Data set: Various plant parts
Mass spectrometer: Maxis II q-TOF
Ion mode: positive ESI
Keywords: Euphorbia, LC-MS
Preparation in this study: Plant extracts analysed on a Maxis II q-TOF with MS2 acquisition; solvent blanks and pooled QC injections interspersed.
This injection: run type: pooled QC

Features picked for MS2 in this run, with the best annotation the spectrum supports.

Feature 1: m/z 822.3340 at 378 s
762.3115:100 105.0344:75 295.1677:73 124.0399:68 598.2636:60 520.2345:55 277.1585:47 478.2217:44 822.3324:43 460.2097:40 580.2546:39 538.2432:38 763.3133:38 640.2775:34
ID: Ion C43H52NO15+, likely [M+H]+ of C43H51NO15; structure open.
Annotated peaks: 822.3324: C43H52NO15+ (precursor); 762.3115: C41H48NO13+ (C2H4O2 lost); 640.2775: C34H42NO11+ (C9H10O4 lost); 460.2097: C28H30NO5+; 295.1677: C20H23O2+; 277.1585: C20H21O+; 124.0399: C6H6NO2+; 105.0344: C7H5O+

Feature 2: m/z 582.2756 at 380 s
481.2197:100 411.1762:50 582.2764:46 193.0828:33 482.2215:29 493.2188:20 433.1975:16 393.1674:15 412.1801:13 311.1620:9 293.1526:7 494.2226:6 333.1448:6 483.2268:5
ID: Unknown.

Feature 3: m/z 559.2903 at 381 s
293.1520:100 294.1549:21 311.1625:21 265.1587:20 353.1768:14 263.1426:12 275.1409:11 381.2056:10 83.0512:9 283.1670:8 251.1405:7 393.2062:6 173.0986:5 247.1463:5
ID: Ion C31H43O9+, likely [M+H]+ of C31H42O9; structure open. Likely class: Prenol lipids.
Candidates for C31H42O9 [M+H]+, with the chance of each: CC=C(C)C(=O)OCC1(C)C2C3C=C(COC(C)=O)CC4(O)C(=O)C(C)=CC4C3(O)C(C)CC21OC(=O)C(C)C 0.18; CC=C(C)C(=O)OC12CC(C)C3(O)C(C=C(COC(C)=O)CC4(O)C(=O)C(C)=CC43)C1C2(C)COC(=O)C(C)C 0.09; none of these 0.73
Annotated peaks: 393.2062: C25H29O4+ (C6H14O5 lost); 381.2056: C24H29O4+ (C7H14O5 lost); 311.1625: C20H23O3+; 293.1520: C20H21O2+; 283.1670: C19H23O2+; 275.1409: C20H19O+; 265.1587: C19H21O+; 263.1426: C19H19O+; 251.1405: C18H19O+; 247.1463: C19H19+
